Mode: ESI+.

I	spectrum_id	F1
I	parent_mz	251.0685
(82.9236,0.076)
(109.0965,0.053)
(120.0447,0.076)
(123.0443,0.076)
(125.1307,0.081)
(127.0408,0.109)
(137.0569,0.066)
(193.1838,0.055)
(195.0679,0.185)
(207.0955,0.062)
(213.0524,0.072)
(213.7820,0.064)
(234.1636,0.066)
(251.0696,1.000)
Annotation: No confident match or formula. Elutes at 12.3 min.

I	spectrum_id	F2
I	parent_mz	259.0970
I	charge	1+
(177.0550,0.020) = C10H9O3+ (loss of C5H6O)
(189.0542,0.061) = C11H9O3+ (loss of C4H6O)
(201.0547,0.026) = C12H9O3+ (loss of C3H6O)
(202.0268,0.023) = C11H6O4+•
(203.0342,0.021) = C11H7O4+ (loss of C4H8)
(205.0494,0.101) = C11H9O4+ (loss of C4H6)
(217.0490,0.059) = C12H9O4+ (loss of C3H6)
(227.0692,0.062) = C14H11O3+ (loss of CH4O)
(228.0760,0.019)
(229.0500,0.149) = C13H9O4+ (loss of C2H6)
(230.0539,0.020)
(243.0650,0.045) = C14H11O4+ (loss of CH4)
(244.0742,0.034)
(259.0968,1.000) = C15H15O4+ (precursor)
Annotation: Composition C15H15O4+; not identified further. Class: Coumarins and derivatives. Estimated probability 1.00. Elutes at 12.4 min.

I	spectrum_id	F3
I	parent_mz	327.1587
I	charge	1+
(211.0754,0.051) = C14H11O2+
(227.0721,0.070)
(229.0497,0.054) = C13H9O4+ (loss of C7H14)
(239.0696,0.343) = C15H11O3+ (loss of C5H12O)
(240.0751,0.046)
(241.0504,0.127) = C14H9O4+ (loss of C6H14)
(253.0872,0.100)
(255.0705,0.076)
(259.0962,0.065) = C15H15O4+ (loss of C5H8)
(261.8932,0.083)
(271.0990,0.202)
(285.1114,0.100) = C17H17O4+ (loss of C3H6)
(297.1106,0.175) = C18H17O4+ (loss of C2H6)
(327.1591,1.000)
Annotation: C20H23O4+; most likely C20H22O4 as [M+H]+. No structure assigned. Estimated probability 0.94. Elutes at 12.4 min.
Structure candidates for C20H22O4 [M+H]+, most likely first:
Dentatin, C=CC(C)(C)c1c2c(c(OC)c3ccc(=O)oc13)C=CC(C)(C)O2 29%
C=CC(C)(C)c1c(OC)c2c(c3ccc(=O)oc13)OC(C)(C)C=C2 17%
something else 54%

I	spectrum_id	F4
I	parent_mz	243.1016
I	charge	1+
(128.0633,0.080)
(131.0490,0.406) = C9H7O+
(145.0641,0.101) = C10H9O+ (loss of C5H6O2)
(159.0443,0.308) = C10H7O2+ (loss of C5H8O)
(173.0580,0.131)
(175.0389,0.207) = C10H7O3+ (loss of C5H8)
(187.0369,0.176)
(189.0539,0.696) = C11H9O3+ (loss of C4H6)
(190.0554,0.092)
(197.0591,0.091) = C13H9O2+ (loss of C2H6O)
(201.0559,0.251)
(213.0508,0.081)
(227.0682,0.084)
(243.1013,1.000) = C15H15O3+ (precursor)
Annotation: Composition C15H15O3+; not identified further. Class: Coumarins and derivatives. Estimated probability 1.00. Elutes at 12.5 min.

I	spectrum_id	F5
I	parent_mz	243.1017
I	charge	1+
(117.0659,0.045)
(131.0491,0.371) = C9H7O+
(159.0443,0.210) = C10H7O2+ (loss of C5H8O)
(173.0585,0.077)
(175.0403,0.189)
(185.0598,0.105) = C12H9O2+ (loss of C3H6O)
(187.0384,0.197) = C11H7O3+ (loss of C4H8)
(189.0546,0.772) = C11H9O3+ (loss of C4H6)
(201.0547,0.151) = C12H9O3+ (loss of C3H6)
(203.0702,0.049) = C12H11O3+ (loss of C3H4)
(213.0532,0.156)
(213.0925,0.051)
(215.0689,0.105)
(243.1010,1.000) = C15H15O3+ (precursor)
Annotation: Composition C15H15O3+; not identified further. Class: Coumarins and derivatives. Estimated probability 1.00. Elutes at 12.5 min.

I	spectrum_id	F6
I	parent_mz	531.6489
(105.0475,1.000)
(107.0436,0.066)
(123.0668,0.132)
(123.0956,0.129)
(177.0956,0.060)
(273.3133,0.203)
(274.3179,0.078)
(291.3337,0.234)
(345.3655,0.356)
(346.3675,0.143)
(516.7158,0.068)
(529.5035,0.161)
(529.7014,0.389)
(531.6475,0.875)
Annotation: No annotation. Elutes at 12.5 min.

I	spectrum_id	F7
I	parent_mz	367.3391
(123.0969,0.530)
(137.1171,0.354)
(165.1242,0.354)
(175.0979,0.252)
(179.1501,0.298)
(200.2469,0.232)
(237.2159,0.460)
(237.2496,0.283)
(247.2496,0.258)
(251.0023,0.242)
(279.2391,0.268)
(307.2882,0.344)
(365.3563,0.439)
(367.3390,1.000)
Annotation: Unassigned. Elutes at 12.5 min.

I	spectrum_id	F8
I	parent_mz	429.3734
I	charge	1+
(149.0955,0.054) = C10H13O+
(151.0761,0.079) = C9H11O2+
(159.1149,0.048)
(163.1116,0.076) = C11H15O+
(165.0909,0.766) = C10H13O2+
(166.0949,0.047)
(175.1112,0.044) = C12H15O+
(177.0929,0.085)
(179.1059,0.044) = C11H15O2+
(191.1074,0.127) = C12H15O2+
(205.1229,0.047) = C13H17O2+
(233.1535,0.065) = C15H21O2+
(427.2248,0.081)
(429.3751,1.000) = C29H49O2+ (precursor)
Annotation: Composition C29H49O2+; not identified further. Estimated probability 0.99. Elutes at 12.6 min.

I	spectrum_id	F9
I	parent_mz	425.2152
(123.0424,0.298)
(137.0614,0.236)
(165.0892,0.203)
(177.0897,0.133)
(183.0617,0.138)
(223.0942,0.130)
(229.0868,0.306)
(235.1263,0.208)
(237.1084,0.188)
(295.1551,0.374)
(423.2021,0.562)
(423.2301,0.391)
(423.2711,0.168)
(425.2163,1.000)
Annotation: No annotation. Elutes at 12.7 min.

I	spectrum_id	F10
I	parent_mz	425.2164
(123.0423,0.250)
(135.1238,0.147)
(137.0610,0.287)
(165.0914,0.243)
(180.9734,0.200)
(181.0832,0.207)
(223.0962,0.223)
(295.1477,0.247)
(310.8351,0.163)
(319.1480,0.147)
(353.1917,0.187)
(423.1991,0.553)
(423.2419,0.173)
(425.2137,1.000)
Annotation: Unassigned. Elutes at 12.7 min.

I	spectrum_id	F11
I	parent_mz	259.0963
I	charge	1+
(177.0542,0.023) = C10H9O3+ (loss of C5H6O)
(189.0538,0.079) = C11H9O3+ (loss of C4H6O)
(201.0525,0.030)
(202.0272,0.030)
(205.0484,0.096) = C11H9O4+ (loss of C4H6)
(217.0488,0.070) = C12H9O4+ (loss of C3H6)
(217.0900,0.026)
(227.0706,0.049) = C14H11O3+ (loss of CH4O)
(229.0495,0.182) = C13H9O4+ (loss of C2H6)
(230.0538,0.033)
(231.0646,0.025) = C13H11O4+ (loss of C2H4)
(243.0653,0.057) = C14H11O4+ (loss of CH4)
(244.0719,0.039) = C14H12O4+•
(259.0962,1.000) = C15H15O4+ (precursor)
Annotation: Composition C15H15O4+; not identified further. Class: Coumarins and derivatives. Estimated probability 1.00. Elutes at 13.0 min.

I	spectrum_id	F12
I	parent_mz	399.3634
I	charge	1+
(81.0696,0.027) = C6H9+
(83.0483,0.029) = C5H7O+
(97.0644,0.215) = C6H9O+
(109.0644,0.270) = C7H9O+
(110.0730,0.026)
(123.0417,0.035)
(123.0809,0.074) = C8H11O+
(131.0870,0.025)
(159.1159,0.035) = C12H15+
(227.1785,0.025) = C17H23+
(381.3542,0.037)
(397.1828,0.053)
(397.2260,0.027)
(399.3631,1.000) = C28H47O+ (precursor)
Annotation: Composition C28H47O+; not identified further. Class: Steroids and steroid derivatives. Estimated probability 0.97. Elutes at 13.0 min.
Structure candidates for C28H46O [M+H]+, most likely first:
CCC(C)CCCC(C)C1CCC2C3CCC4=CC(=O)CCC4(C)C3CCC12C 20%
campest-4-en-3-one, CC(C)C(C)CCC(C)C1CCC2C3CCC4=CC(=O)CCC4(C)C3CCC12C 13%
CCC(CCCC1CCC2C3CCC4=CC(=O)CCC4(C)C3CCC12C)C(C)C 6%
CC(C)CCCC(C)C1CCC2C3C(C)CC4=CC(=O)CCC4(C)C3CCC12C 5%
CCC(CCCC(C)C)C1CCC2C3CCC4=CC(=O)CCC4(C)C3CCC12C 4%
something else 52%

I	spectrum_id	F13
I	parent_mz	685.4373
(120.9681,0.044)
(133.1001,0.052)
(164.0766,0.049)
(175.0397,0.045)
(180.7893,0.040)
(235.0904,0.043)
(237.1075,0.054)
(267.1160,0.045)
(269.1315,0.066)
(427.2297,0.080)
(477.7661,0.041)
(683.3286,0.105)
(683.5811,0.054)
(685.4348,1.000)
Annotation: Unassigned. Elutes at 13.1 min.

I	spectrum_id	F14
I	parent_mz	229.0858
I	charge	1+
(131.0485,0.019) = C9H7O+ (loss of C5H6O2)
(147.0424,0.014)
(159.0432,0.021) = C10H7O2+ (loss of C4H6O)
(163.9673,0.011)
(169.0636,0.014)
(173.0595,0.012) = C11H9O2+ (loss of C3H4O)
(175.0390,0.102) = C10H7O3+ (loss of C4H6)
(185.0577,0.015)
(187.0384,0.042) = C11H7O3+ (loss of C3H6)
(187.0757,0.013) = C12H11O2+ (loss of C2H2O)
(211.0768,0.014)
(213.0535,0.065) = C13H9O3+ (loss of CH4)
(214.0625,0.035) = C13H10O3+•
(229.0862,1.000) = C14H13O3+ (precursor)
Annotation: C14H13O3+; most likely C14H12O3 as [M+H]+. No structure assigned. Estimated probability 0.96. Elutes at 13.2 min.
Structure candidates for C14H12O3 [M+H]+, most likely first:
Seselin, CC1(C)C=Cc2c(ccc3ccc(=O)oc23)O1 19%
Xanthyletin, CC1(C)C=Cc2cc3ccc(=O)oc3cc2O1 11%
something else 70%

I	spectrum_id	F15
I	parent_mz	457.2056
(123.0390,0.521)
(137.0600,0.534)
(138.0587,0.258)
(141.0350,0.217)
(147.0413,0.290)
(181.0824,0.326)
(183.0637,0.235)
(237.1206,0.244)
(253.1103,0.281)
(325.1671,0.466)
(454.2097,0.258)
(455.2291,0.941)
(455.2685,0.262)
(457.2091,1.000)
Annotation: Not annotated. Elutes at 13.4 min.

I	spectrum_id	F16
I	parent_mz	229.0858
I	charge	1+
(115.0534,0.020) = C9H7+
(131.0491,0.020) = C9H7O+ (loss of C5H6O2)
(155.0848,0.019) = C12H11+ (loss of C2H2O3)
(159.0443,0.034) = C10H7O2+ (loss of C4H6O)
(173.0590,0.015) = C11H9O2+ (loss of C3H4O)
(175.0387,0.124) = C10H7O3+ (loss of C4H6)
(185.0569,0.027)
(186.0664,0.026)
(187.0385,0.045) = C11H7O3+ (loss of C3H6)
(201.0547,0.029) = C12H9O3+ (loss of C2H4)
(211.0731,0.023)
(213.0551,0.108) = C13H9O3+ (loss of CH4)
(214.0615,0.033) = C13H10O3+•
(229.0857,1.000) = C14H13O3+ (precursor)
Annotation: Composition C14H13O3+; not identified further. Estimated probability 1.00. Elutes at 13.7 min.

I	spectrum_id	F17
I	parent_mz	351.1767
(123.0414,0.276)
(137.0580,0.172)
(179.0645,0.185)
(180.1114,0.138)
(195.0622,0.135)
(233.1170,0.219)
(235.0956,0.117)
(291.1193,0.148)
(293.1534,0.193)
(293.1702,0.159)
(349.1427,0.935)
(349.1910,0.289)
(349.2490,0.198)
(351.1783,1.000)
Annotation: No confident match or formula. Elutes at 13.8 min.

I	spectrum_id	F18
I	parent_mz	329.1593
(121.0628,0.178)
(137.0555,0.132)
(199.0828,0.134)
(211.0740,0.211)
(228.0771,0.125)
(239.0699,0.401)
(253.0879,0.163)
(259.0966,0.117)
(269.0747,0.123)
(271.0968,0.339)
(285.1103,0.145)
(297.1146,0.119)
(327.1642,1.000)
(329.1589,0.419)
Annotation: Not annotated. Elutes at 14.0 min.

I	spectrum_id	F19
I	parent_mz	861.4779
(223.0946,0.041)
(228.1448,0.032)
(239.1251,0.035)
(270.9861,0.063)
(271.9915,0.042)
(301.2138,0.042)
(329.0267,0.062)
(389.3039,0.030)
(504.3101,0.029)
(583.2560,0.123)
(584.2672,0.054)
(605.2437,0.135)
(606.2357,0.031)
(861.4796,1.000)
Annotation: Not annotated. Elutes at 14.0 min.

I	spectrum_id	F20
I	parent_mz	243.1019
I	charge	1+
(131.0485,0.365) = C9H7O+
(132.9702,0.084)
(145.0679,0.090)
(147.0490,0.088)
(155.0845,0.097) = C12H11+ (loss of C3H4O3)
(159.0359,0.095)
(175.0375,0.146)
(189.0547,0.807) = C11H9O3+ (loss of C4H6)
(200.0787,0.103)
(201.0535,0.297) = C12H9O3+ (loss of C3H6)
(211.0587,0.129)
(211.0776,0.209)
(227.0820,0.116)
(243.1014,1.000) = C15H15O3+ (precursor)
Annotation: Composition C15H15O3+; not identified further. Class: Coumarins and derivatives. Estimated probability 1.00. Elutes at 14.1 min.
Structure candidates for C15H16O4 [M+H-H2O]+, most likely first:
Auraptenol, C=C(C)C(O)Cc1c(OC)ccc2ccc(=O)oc12 14%
something else 86%

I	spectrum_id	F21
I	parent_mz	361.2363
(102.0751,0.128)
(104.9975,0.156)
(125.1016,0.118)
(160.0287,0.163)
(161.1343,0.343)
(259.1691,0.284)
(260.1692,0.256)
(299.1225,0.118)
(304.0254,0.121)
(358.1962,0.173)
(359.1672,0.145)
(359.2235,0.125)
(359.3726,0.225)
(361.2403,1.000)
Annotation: Unknown. Elutes at 14.1 min.

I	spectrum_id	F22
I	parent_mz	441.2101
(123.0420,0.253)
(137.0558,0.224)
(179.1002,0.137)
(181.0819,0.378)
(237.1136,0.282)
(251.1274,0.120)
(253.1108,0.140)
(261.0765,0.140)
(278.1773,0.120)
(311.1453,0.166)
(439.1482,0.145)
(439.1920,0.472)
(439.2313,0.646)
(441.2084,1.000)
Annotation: Unassigned. Elutes at 14.3 min.

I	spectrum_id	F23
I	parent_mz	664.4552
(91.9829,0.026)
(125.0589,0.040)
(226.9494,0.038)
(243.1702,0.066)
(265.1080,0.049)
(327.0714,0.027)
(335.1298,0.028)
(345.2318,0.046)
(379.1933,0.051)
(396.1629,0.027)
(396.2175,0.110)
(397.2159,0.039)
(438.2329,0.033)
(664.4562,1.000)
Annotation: Not annotated. Elutes at 14.5 min.

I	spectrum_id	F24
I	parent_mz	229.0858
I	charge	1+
(131.0499,0.012) = C9H7O+ (loss of C5H6O2)
(159.0439,0.029) = C10H7O2+ (loss of C4H6O)
(175.0389,0.102) = C10H7O3+ (loss of C4H6)
(176.0428,0.013)
(185.0589,0.016) = C12H9O2+ (loss of C2H4O)
(187.0385,0.025) = C11H7O3+ (loss of C3H6)
(187.0741,0.015)
(188.0433,0.010)
(201.0524,0.022)
(211.0755,0.015) = C14H11O2+ (loss of H2O)
(213.0554,0.034) = C13H9O3+ (loss of CH4)
(214.0601,0.028)
(215.0627,0.011)
(229.0860,1.000) = C14H13O3+ (precursor)
Annotation: C14H13O3+; most likely C14H12O3 as [M+H]+. No structure assigned. Estimated probability 0.97. Elutes at 14.6 min.
Structure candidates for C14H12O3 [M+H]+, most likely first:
Seselin, CC1(C)C=Cc2c(ccc3ccc(=O)oc23)O1 19%
Xanthyletin, CC1(C)C=Cc2cc3ccc(=O)oc3cc2O1 11%
something else 70%

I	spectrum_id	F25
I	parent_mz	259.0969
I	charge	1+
(158.0785,0.022)
(189.0548,0.054) = C11H9O3+ (loss of C4H6O)
(201.0533,0.034)
(202.0263,0.036) = C11H6O4+•
(205.0492,0.153) = C11H9O4+ (loss of C4H6)
(213.0536,0.035) = C13H9O3+ (loss of C2H6O)
(217.0504,0.135) = C12H9O4+ (loss of C3H6)
(217.0879,0.040)
(227.0709,0.083) = C14H11O3+ (loss of CH4O)
(229.0498,0.231) = C13H9O4+ (loss of C2H6)
(231.0675,0.035)
(241.0831,0.022)
(243.0622,0.061)
(259.0969,1.000) = C15H15O4+ (precursor)
Annotation: Composition C15H15O4+; not identified further. Estimated probability 1.00. Elutes at 14.6 min.

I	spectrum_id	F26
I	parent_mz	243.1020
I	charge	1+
(115.0540,0.101) = C9H7+
(129.0703,0.063) = C10H9+
(131.0493,0.468) = C9H7O+
(155.0843,0.078)
(159.0463,0.147)
(173.0594,0.078) = C11H9O2+ (loss of C4H6O)
(175.0394,0.110) = C10H7O3+ (loss of C5H8)
(187.0419,0.068)
(189.0550,0.691) = C11H9O3+ (loss of C4H6)
(190.0605,0.123)
(201.0554,0.185) = C12H9O3+ (loss of C3H6)
(211.0741,0.153) = C14H11O2+ (loss of CH4O)
(228.0722,0.057)
(243.1013,1.000) = C15H15O3+ (precursor)
Annotation: Composition C15H15O3+; not identified further. Class: Coumarins and derivatives. Estimated probability 1.00. Elutes at 14.6 min.

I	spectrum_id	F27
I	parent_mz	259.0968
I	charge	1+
(177.0524,0.030)
(189.0541,0.079) = C11H9O3+ (loss of C4H6O)
(200.0458,0.050) = C12H8O3+•
(201.0554,0.060) = C12H9O3+ (loss of C3H6O)
(202.0272,0.039)
(205.0501,0.089) = C11H9O4+ (loss of C4H6)
(217.0500,0.074) = C12H9O4+ (loss of C3H6)
(217.0877,0.046)
(227.0707,0.056) = C14H11O3+ (loss of CH4O)
(229.0493,0.235) = C13H9O4+ (loss of C2H6)
(230.0523,0.032)
(243.0645,0.170) = C14H11O4+ (loss of CH4)
(244.0687,0.043)
(259.0966,1.000) = C15H15O4+ (precursor)
Annotation: Composition C15H15O4+; not identified further. Estimated probability 1.00. Elutes at 14.7 min.

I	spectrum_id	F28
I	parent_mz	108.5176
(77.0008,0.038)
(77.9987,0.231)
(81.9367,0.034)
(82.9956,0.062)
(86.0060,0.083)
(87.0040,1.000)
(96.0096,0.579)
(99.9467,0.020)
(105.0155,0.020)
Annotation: No annotation. Elutes at 14.7 min.

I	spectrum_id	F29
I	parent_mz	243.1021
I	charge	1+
(115.0542,0.056) = C9H7+
(117.0717,0.050)
(131.0483,0.237) = C9H7O+
(132.0522,0.050)
(159.0377,0.064)
(173.0588,0.133) = C11H9O2+ (loss of C4H6O)
(175.0398,0.135) = C10H7O3+ (loss of C5H8)
(177.0502,0.073)
(187.0395,0.187) = C11H7O3+ (loss of C4H8)
(189.0548,0.576) = C11H9O3+ (loss of C4H6)
(190.8757,0.051)
(201.0536,0.194) = C12H9O3+ (loss of C3H6)
(213.0557,0.060)
(243.1021,1.000) = C15H15O3+ (precursor)
Annotation: Composition C15H15O3+; not identified further. Class: Coumarins and derivatives. Estimated probability 1.00. Elutes at 14.7 min.

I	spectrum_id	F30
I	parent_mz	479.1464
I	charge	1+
(183.0764,0.022)
(213.0546,0.022)
(229.0878,0.023)
(251.0693,1.000) = C16H11O3+
(252.0730,0.154)
(253.0769,0.036)
(257.0684,0.035)
(266.0662,0.064)
(269.0789,0.132) = C14H14NaO4+
(270.0827,0.038)
(275.0740,0.044)
(371.1046,0.148)
(372.1112,0.024)
(380.1082,0.054)
Annotation: Composition C28H24NaO6+; not identified further. Estimated probability 0.96. Elutes at 14.8 min.

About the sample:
Organism: Citrus sinensis
Instrument: maXis 4G
Study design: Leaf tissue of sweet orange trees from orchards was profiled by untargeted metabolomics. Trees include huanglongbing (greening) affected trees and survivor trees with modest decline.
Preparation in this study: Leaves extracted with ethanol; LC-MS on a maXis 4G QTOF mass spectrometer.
Extract: ethanol
Method: maXis 4G LC-MS
Material: leaf
Data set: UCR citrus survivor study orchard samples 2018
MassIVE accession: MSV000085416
